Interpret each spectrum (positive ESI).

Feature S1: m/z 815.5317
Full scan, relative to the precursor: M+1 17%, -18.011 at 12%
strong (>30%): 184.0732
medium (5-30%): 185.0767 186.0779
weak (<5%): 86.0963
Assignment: Unassigned. Eluted at 5.9 min. CE 30.

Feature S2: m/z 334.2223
strong (>30%): 87.8715 88.1124 97.0647 [C6H9O+] 101.0594 [C5H9O2+] 113.0595 [C6H9O2+] 115.0752 [C6H11O2+] 131.0705 [C6H11O3+] 169.0854 [C9H13O3+]
Assignment: Ion formula C16H32NO6+; adduct and structure open. Eluted at 5.9 min. CE 30.

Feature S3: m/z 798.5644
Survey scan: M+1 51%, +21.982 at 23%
strong (>30%): 184.0732 [C5H15NO4P+]
weak (<5%): 86.0965
Assignment: Lipid PC 36:4;O (C44H80NO9P, [M+H]+); chains and positions are not fixed. Eluted at 6.0 min. CE 30.

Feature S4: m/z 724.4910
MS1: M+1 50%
strong (>30%): 184.0732 [C5H15NO4P+]
weak (<5%): 86.0966
Assignment: Lipid: PC 32:5 (C40H70NO8P, [M+H]+). Eluted at 6.0 min. CE 30.

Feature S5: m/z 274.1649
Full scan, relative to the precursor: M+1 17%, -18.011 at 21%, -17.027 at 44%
strong (>30%): 113.0596 [C6H9O2+] 193.1237 221.1168 [C13H17O3+ loss of 2 H2O + NH3] 239.1273 [C13H19O4+ loss of H2O + NH3] 257.1382 [C13H21O5+ loss of NH3]
Assignment: Ion formula C13H24NO5+; adduct and structure open. Eluted at 6.0 min. CE 30.

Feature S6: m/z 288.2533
strong (>30%): 88.0756 [C4H10NO+] 106.0861 [C4H12NO2+]
medium (5-30%): 62.0441 109.1015 [C8H13+] 227.2003 [C14H27O2+ loss of C2H7NO] 263.3058 288.2506 [C16H34NO3+ (precursor)]
Assignment: [M+H]+ of C16H33NO3: Lauryl diethanolamide, CCCCCCCCCCCC(=O)N(CCO)CCO, or an isomer much like it. Likely class: Fatty Acyls. Eluted at 6.0 min. CE 30.
Candidates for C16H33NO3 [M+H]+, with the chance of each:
- Lauryl diethanolamide, CCCCCCCCCCCC(=O)N(CCO)CCO, p=0.16
- not listed, p=0.84

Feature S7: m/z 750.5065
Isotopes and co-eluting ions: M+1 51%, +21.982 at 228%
strong (>30%): 184.0732 [C5H15NO4P+]
Assignment: Lipid: PC 34:6 (C42H72NO8P, [M+H]+). Eluted at 5.9 min. CE 30.

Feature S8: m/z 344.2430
strong (>30%): 52.0640 88.1122 [C5H14N+] 102.1271 [C6H16N+] 280.0907
Assignment: Ion formula C18H34NO5+; adduct and structure open. Eluted at 6.0 min. CE 30.

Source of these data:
Organism: Caenorhabditis elegans
Acquired on: Thermo Orbitrap ID-X Tribrid
Study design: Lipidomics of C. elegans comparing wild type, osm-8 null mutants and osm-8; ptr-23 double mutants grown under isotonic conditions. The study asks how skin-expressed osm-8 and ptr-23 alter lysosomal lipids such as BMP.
Medium: NGM plates with OP50, 51 mM NaCl
Method: positive mode lipidomics, C18
Genotype: wild type
Material: whole worms (day 1 adults)
Time: day 1 adult
Data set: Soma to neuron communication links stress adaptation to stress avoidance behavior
